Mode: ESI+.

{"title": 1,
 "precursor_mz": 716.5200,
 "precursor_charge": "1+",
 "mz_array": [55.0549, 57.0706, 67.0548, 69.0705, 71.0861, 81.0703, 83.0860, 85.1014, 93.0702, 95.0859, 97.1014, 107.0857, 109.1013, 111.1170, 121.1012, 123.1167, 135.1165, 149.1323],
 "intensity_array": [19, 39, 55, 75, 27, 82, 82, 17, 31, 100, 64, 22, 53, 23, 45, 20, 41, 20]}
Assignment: Ion formula probably C39H75NO8P+. Class: Glycerophospholipids. Observed at 17.2 min.
Peaks:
m/z 149.1323 C11H17+
m/z 135.1165 C10H15+
m/z 123.1167 C9H15+
m/z 121.1012 C9H13+
m/z 111.1170 C8H15+
m/z 109.1013 C8H13+
m/z 107.0857 C8H11+
m/z 97.1014 C7H13+
m/z 95.0859 C7H11+
m/z 93.0702 C7H9+
m/z 85.1014 C6H13+
m/z 83.0860 C6H11+
m/z 81.0703 C6H9+
m/z 71.0861 C5H11+
m/z 69.0705 C5H9+
m/z 67.0548 C5H7+
m/z 57.0706 C4H9+
m/z 55.0549 C4H7+

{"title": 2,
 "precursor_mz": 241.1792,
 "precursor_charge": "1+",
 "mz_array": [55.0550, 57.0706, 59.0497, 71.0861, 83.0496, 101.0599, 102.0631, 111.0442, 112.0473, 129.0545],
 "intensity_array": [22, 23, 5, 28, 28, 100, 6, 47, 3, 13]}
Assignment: Ion formula C14H25O3+; adduct and structure open. Observed at 16.8 min.
Peaks:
m/z 129.0545 C6H9O3+
m/z 111.0442 C6H7O2+
m/z 101.0599 C5H9O2+
m/z 83.0496 C5H7O+
m/z 71.0861 C5H11+
m/z 59.0497 C3H7O+
m/z 57.0706 C4H9+
m/z 55.0550 C4H7+

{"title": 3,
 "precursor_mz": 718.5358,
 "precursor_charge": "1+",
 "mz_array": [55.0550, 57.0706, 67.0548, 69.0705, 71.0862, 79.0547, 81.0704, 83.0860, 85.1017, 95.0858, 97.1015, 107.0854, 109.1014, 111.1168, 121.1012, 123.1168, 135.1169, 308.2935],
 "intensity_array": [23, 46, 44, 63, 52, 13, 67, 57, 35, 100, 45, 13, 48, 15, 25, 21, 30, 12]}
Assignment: Ion formula C39H77NO8P+; adduct and structure open. Class: Glycerophospholipids. Observed at 16.3 min.
Peaks:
m/z 135.1169 C10H15+
m/z 123.1168 C9H15+
m/z 121.1012 C9H13+
m/z 111.1168 C8H15+
m/z 109.1014 C8H13+
m/z 107.0854 C8H11+
m/z 97.1015 C7H13+
m/z 95.0858 C7H11+
m/z 85.1017 C6H13+
m/z 83.0860 C6H11+
m/z 81.0704 C6H9+
m/z 79.0547 C6H7+
m/z 71.0862 C5H11+
m/z 69.0705 C5H9+
m/z 67.0548 C5H7+
m/z 57.0706 C4H9+
m/z 55.0550 C4H7+

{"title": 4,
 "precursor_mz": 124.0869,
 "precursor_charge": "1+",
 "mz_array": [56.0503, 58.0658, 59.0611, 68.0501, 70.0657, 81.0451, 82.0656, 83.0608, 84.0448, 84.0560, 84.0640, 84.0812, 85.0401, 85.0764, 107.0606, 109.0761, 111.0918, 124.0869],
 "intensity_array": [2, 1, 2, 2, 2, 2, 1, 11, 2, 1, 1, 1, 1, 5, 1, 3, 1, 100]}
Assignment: Ion formula C6H10N3+; adduct and structure open. Observed at 18.8 min.
Peaks:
m/z 124.0869 precursor
m/z 107.0606 C6H7N2+ (NH3 lost)
m/z 85.0764 C4H9N2+ (C2HN lost)
m/z 84.0812 C5H10N+ (CN2 lost)
m/z 84.0560 C3H6N3+ (C3H4 lost)
m/z 83.0608 C4H7N2+ (C2H3N lost)
m/z 82.0656 C5H8N+ (CH2N2 lost)
m/z 81.0451 C4H5N2+ (C2H5N lost)
m/z 70.0657 C4H8N+ (C2H2N2 lost)
m/z 68.0501 C4H6N+ (C2H4N2 lost)
m/z 59.0611 C2H7N2+ (C4H3N lost)
m/z 58.0658 C3H8N+ (C3H2N2 lost)
m/z 56.0503 C3H6N+ (C3H4N2 lost)

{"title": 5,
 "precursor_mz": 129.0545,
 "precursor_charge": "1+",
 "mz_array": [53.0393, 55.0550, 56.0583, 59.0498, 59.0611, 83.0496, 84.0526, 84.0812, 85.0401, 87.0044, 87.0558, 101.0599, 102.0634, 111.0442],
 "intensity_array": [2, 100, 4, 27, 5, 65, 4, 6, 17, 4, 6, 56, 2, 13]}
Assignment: Ion formula C6H9O3+; adduct and structure open. Class: Lactones. May be an in-source fragment. Observed at 16.8 min.
Peaks:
m/z 111.0442 C6H7O2+ (H2O lost)
m/z 101.0599 C5H9O2+ (CO lost)
m/z 83.0496 C5H7O+ (CH2O2 lost)
m/z 59.0498 C3H7O+ (C3H2O2 lost)
m/z 55.0550 C4H7+ (C2H2O3 lost)

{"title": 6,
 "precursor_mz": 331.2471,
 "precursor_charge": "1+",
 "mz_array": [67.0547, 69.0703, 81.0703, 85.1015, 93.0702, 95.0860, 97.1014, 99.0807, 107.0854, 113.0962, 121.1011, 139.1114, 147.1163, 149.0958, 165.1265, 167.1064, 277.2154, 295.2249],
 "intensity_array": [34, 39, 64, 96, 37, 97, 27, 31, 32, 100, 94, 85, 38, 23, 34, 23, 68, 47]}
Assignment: Level 3: related to FA 18:1;O2, with +O (+15.9949 Da). Likely C18H34O5, observed as [M+H]+. Treat the relationship as a lead only. Observed at 14.7 min.
Peaks:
m/z 167.1064 C10H15O2+
m/z 149.0958 C10H13O+
m/z 147.1163 C11H15+
m/z 139.1114 C9H15O+
m/z 121.1011 C9H13+
m/z 113.0962 C7H13O+
m/z 107.0854 C8H11+
m/z 99.0807 C6H11O+
m/z 97.1014 C7H13+
m/z 95.0860 C7H11+
m/z 93.0702 C7H9+
m/z 85.1015 C6H13+
m/z 81.0703 C6H9+
m/z 69.0703 C5H9+
m/z 67.0547 C5H7+

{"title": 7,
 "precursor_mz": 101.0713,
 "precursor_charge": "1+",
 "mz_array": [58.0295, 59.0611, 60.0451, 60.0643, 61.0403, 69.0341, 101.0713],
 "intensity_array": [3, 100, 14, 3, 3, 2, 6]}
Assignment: Ion formula C4H9N2O+; adduct and structure open. Observed at 17.9 min.
Peaks:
m/z 101.0713 precursor
m/z 60.0451 C2H6NO+ (C2H3N lost)
m/z 59.0611 C2H7N2+ (C2H2O lost)

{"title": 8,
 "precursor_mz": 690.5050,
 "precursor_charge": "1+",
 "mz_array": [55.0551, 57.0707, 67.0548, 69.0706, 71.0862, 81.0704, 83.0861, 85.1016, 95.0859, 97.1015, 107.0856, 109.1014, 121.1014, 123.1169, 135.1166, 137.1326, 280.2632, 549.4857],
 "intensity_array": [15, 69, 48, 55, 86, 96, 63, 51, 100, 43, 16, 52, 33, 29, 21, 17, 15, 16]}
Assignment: [M+H]+ of PE 32:1, C37H72NO8P. Observed at 17.1 min.
Peaks:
m/z 280.2632 C18H34NO+
m/z 137.1326 C10H17+
m/z 135.1166 C10H15+
m/z 123.1169 C9H15+
m/z 121.1014 C9H13+
m/z 109.1014 C8H13+
m/z 107.0856 C8H11+
m/z 97.1015 C7H13+
m/z 95.0859 C7H11+
m/z 85.1016 C6H13+
m/z 83.0861 C6H11+
m/z 81.0704 C6H9+
m/z 71.0862 C5H11+
m/z 69.0706 C5H9+
m/z 67.0548 C5H7+
m/z 57.0707 C4H9+
m/z 55.0551 C4H7+

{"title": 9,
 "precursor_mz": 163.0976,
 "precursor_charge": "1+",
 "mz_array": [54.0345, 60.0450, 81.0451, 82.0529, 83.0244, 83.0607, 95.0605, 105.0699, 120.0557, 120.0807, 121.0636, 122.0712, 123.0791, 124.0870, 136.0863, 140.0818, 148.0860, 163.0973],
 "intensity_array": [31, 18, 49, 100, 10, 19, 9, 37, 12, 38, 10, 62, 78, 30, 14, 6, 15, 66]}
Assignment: Ion formula C8H11N4+; adduct and structure open. Observed at 19.4 min.
Peaks:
m/z 163.0973 precursor
m/z 136.0863 C7H10N3+ (HCN lost)
m/z 124.0870 C6H10N3+ (C2HN lost)
m/z 123.0791 C6H9N3+•
m/z 122.0712 C6H8N3+ (C2H3N lost)
m/z 120.0557 C6H6N3+ (C2H5N lost)
m/z 95.0605 C5H7N2+ (C3H4N2 lost)
m/z 83.0607 C4H7N2+ (C4H4N2 lost)
m/z 81.0451 C4H5N2+ (C4H6N2 lost)
m/z 54.0345 C3H4N+

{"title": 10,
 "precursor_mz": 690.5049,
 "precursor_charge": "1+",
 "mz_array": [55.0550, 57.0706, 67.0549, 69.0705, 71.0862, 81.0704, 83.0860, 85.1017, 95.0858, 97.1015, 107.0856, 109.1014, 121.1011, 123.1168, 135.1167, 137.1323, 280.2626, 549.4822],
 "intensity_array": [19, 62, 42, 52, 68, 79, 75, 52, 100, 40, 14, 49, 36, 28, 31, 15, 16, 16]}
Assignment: Ion formula C37H73NO8P+; adduct and structure open. Class: Glycerophospholipids. Observed at 15.8 min.
Peaks:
m/z 137.1323 C10H17+
m/z 135.1167 C10H15+
m/z 123.1168 C9H15+
m/z 121.1011 C9H13+
m/z 109.1014 C8H13+
m/z 107.0856 C8H11+
m/z 97.1015 C7H13+
m/z 95.0858 C7H11+
m/z 85.1017 C6H13+
m/z 83.0860 C6H11+
m/z 81.0704 C6H9+
m/z 71.0862 C5H11+
m/z 69.0705 C5H9+
m/z 67.0549 C5H7+
m/z 57.0706 C4H9+
m/z 55.0550 C4H7+

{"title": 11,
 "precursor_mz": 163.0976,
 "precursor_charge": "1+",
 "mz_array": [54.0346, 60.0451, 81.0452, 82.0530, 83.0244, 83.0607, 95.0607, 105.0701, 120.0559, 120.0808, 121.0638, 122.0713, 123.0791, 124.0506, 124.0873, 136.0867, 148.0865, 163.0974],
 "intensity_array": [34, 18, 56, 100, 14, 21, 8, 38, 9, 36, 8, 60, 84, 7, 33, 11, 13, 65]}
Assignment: Ion formula C8H11N4+; adduct and structure open. Observed at 19.0 min.
Peaks:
m/z 163.0974 precursor
m/z 136.0867 C7H10N3+ (HCN lost)
m/z 124.0873 C6H10N3+ (C2HN lost)
m/z 123.0791 C6H9N3+•
m/z 122.0713 C6H8N3+ (C2H3N lost)
m/z 120.0559 C6H6N3+ (C2H5N lost)
m/z 95.0607 C5H7N2+ (C3H4N2 lost)
m/z 83.0607 C4H7N2+ (C4H4N2 lost)
m/z 81.0452 C4H5N2+ (C4H6N2 lost)
m/z 54.0346 C3H4N+

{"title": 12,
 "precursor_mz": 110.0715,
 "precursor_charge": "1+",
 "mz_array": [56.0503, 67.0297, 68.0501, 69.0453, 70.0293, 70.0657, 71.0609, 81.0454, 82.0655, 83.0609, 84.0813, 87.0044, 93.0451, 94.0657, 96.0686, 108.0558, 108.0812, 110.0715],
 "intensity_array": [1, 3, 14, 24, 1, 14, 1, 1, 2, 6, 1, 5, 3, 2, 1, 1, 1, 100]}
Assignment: Ion formula C5H8N3+; adduct and structure open. Observed at 18.2 min.
Peaks:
m/z 110.0715 precursor
m/z 93.0451 C5H5N2+ (NH3 lost)
m/z 83.0609 C4H7N2+ (HCN lost)
m/z 70.0657 C4H8N+ (CN2 lost)
m/z 69.0453 C3H5N2+ (C2H3N lost)
m/z 68.0501 C4H6N+ (CH2N2 lost)
m/z 67.0297 C3H3N2+ (C2H5N lost)
m/z 56.0503 C3H6N+ (C2H2N2 lost)

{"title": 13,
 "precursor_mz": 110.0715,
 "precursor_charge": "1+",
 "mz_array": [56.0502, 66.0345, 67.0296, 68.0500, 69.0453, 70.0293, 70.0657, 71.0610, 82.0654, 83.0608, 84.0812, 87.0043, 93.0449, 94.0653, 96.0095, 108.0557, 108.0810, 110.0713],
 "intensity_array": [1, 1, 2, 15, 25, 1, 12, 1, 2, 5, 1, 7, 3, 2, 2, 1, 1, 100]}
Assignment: Ion formula C5H8N3+; adduct and structure open. Observed at 18.5 min.
Peaks:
m/z 110.0713 precursor
m/z 93.0449 C5H5N2+ (NH3 lost)
m/z 83.0608 C4H7N2+ (HCN lost)
m/z 71.0610 C3H7N2+ (C2HN lost)
m/z 70.0657 C4H8N+ (CN2 lost)
m/z 69.0453 C3H5N2+ (C2H3N lost)
m/z 68.0500 C4H6N+ (CH2N2 lost)
m/z 67.0296 C3H3N2+ (C2H5N lost)
m/z 56.0502 C3H6N+ (C2H2N2 lost)

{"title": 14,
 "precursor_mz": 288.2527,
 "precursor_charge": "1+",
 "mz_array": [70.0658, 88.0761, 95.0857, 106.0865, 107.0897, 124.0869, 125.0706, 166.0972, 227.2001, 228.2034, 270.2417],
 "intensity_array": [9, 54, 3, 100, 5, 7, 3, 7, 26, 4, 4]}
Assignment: Neutral formula C16H33NO3 ([M+H]+); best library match Lauryl diethanolamide, SMILES CCCCCCCCCCCC(=O)N(CCO)CCO. Branching and double-bond position are not determined by this spectrum. Compound class: Lipids and lipid-like molecules / Fatty Acyls. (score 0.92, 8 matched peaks). Observed at 15.9 min.
Peaks:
m/z 106.0865 C4H12NO2+
m/z 95.0857 C7H11+
m/z 88.0761 C4H10NO+
m/z 70.0658 C4H8N+

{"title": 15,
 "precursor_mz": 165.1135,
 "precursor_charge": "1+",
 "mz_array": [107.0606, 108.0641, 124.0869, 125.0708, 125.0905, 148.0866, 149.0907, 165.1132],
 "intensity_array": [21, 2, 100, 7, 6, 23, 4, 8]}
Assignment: Ion formula C8H13N4+; adduct and structure open. Observed at 21.3 min.
Peaks:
m/z 165.1132 precursor
m/z 148.0866 C8H10N3+ (NH3 lost)
m/z 124.0869 C6H10N3+ (C2H3N lost)
m/z 107.0606 C6H7N2+ (C2H6N2 lost)

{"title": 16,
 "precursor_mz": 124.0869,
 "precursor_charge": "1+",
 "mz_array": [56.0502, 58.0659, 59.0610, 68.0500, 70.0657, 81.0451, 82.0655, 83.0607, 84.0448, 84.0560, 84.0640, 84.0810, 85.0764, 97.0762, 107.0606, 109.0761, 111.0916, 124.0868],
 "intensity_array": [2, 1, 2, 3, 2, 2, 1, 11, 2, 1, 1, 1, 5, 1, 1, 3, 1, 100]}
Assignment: Ion formula C6H10N3+; adduct and structure open. Observed at 18.4 min.
Peaks:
m/z 124.0868 precursor
m/z 107.0606 C6H7N2+ (NH3 lost)
m/z 97.0762 C5H9N2+ (HCN lost)
m/z 85.0764 C4H9N2+ (C2HN lost)
m/z 84.0810 C5H10N+ (CN2 lost)
m/z 84.0560 C3H6N3+ (C3H4 lost)
m/z 83.0607 C4H7N2+ (C2H3N lost)
m/z 82.0655 C5H8N+ (CH2N2 lost)
m/z 81.0451 C4H5N2+ (C2H5N lost)
m/z 70.0657 C4H8N+ (C2H2N2 lost)
m/z 68.0500 C4H6N+ (C2H4N2 lost)
m/z 59.0610 C2H7N2+ (C4H3N lost)
m/z 58.0659 C3H8N+ (C3H2N2 lost)
m/z 56.0502 C3H6N+ (C3H4N2 lost)

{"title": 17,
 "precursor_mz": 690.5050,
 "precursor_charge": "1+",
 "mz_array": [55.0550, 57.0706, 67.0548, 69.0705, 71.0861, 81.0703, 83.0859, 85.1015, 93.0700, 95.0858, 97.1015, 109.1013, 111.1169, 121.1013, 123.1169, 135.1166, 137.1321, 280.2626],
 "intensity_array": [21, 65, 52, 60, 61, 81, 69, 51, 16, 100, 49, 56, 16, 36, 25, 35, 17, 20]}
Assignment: Ion formula C37H73NO8P+; adduct and structure open. Class: Glycerophospholipids. Observed at 15.0 min.
Peaks:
m/z 137.1321 C10H17+
m/z 135.1166 C10H15+
m/z 123.1169 C9H15+
m/z 121.1013 C9H13+
m/z 111.1169 C8H15+
m/z 109.1013 C8H13+
m/z 97.1015 C7H13+
m/z 95.0858 C7H11+
m/z 93.0700 C7H9+
m/z 85.1015 C6H13+
m/z 83.0859 C6H11+
m/z 81.0703 C6H9+
m/z 71.0861 C5H11+
m/z 69.0705 C5H9+
m/z 67.0548 C5H7+
m/z 57.0706 C4H9+
m/z 55.0550 C4H7+

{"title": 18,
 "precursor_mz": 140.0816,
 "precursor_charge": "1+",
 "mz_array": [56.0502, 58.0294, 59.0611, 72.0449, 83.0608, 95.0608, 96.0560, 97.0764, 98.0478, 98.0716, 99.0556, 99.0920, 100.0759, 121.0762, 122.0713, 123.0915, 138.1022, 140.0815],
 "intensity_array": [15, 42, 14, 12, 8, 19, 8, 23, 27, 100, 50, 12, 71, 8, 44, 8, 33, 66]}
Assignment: Ion formula C6H10N3O+; adduct and structure open. Observed at 20.3 min.
Peaks:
m/z 140.0815 precursor
m/z 122.0713 C6H8N3+ (H2O lost)
m/z 100.0759 C5H10NO+ (CN2 lost)
m/z 99.0556 C4H7N2O+ (C2H3N lost)
m/z 98.0716 C4H8N3+ (C2H2O lost)
m/z 97.0764 C5H9N2+ (HNCO lost)
m/z 96.0560 C4H6N3+ (C2H4O lost)
m/z 95.0608 C5H7N2+ (CH3NO lost)
m/z 83.0608 C4H7N2+ (C2H3NO lost)
m/z 72.0449 C3H6NO+ (C3H4N2 lost)
m/z 59.0611 C2H7N2+ (C4H3NO lost)
m/z 58.0294 C2H4NO+ (C4H6N2 lost)
m/z 56.0502 C3H6N+ (C3H4N2O lost)

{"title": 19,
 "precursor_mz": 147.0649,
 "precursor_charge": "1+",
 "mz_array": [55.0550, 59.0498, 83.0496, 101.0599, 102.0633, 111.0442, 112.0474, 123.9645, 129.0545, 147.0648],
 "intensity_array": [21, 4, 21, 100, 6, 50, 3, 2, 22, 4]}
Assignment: Putatively adipic acid (C6H10O4, [M+H]+): O=C(O)CCCCC(=O)O. (Fatty Acyls). Observed at 16.9 min.
Peaks:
m/z 147.0648 precursor
m/z 129.0545 C6H9O3+ (H2O lost)
m/z 111.0442 C6H7O2+ (2 H2O lost)
m/z 101.0599 C5H9O2+ (CH2O2 lost)
m/z 83.0496 C5H7O+ (CH2O2 + H2O lost)
m/z 59.0498 C3H7O+ (C3H4O3 lost)
m/z 55.0550 C4H7+ (C2H4O4 lost)

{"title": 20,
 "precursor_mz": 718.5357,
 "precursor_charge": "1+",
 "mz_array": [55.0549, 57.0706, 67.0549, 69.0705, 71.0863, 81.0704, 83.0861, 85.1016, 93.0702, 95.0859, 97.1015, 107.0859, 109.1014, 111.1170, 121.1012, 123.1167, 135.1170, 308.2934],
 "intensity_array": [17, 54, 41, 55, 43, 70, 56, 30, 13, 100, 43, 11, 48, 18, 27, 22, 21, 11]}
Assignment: Ion formula C39H77NO8P+; adduct and structure open. Class: Glycerophospholipids. Observed at 15.9 min.
Peaks:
m/z 135.1170 C10H15+
m/z 123.1167 C9H15+
m/z 121.1012 C9H13+
m/z 111.1170 C8H15+
m/z 109.1014 C8H13+
m/z 107.0859 C8H11+
m/z 97.1015 C7H13+
m/z 95.0859 C7H11+
m/z 93.0702 C7H9+
m/z 85.1016 C6H13+
m/z 83.0861 C6H11+
m/z 81.0704 C6H9+
m/z 71.0863 C5H11+
m/z 69.0705 C5H9+
m/z 67.0549 C5H7+
m/z 57.0706 C4H9+
m/z 55.0549 C4H7+

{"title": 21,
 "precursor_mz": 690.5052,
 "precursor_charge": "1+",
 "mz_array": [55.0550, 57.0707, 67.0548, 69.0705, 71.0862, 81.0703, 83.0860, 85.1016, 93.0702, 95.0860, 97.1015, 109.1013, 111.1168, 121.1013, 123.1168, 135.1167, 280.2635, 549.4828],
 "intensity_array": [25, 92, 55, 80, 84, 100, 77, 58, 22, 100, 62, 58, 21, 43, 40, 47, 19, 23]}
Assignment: [M+H]+ of PE 32:1, C37H72NO8P. Observed at 21.5 min.
Peaks:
m/z 280.2635 C18H34NO+
m/z 135.1167 C10H15+
m/z 123.1168 C9H15+
m/z 121.1013 C9H13+
m/z 111.1168 C8H15+
m/z 109.1013 C8H13+
m/z 97.1015 C7H13+
m/z 95.0860 C7H11+
m/z 93.0702 C7H9+
m/z 85.1016 C6H13+
m/z 83.0860 C6H11+
m/z 81.0703 C6H9+
m/z 71.0862 C5H11+
m/z 69.0705 C5H9+
m/z 67.0548 C5H7+
m/z 57.0707 C4H9+
m/z 55.0550 C4H7+

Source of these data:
MS platform: Q Exactive
Preparation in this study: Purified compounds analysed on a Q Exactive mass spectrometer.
Method: Q Exactive
Run type: standard
Title: Theonella swinhoei standards
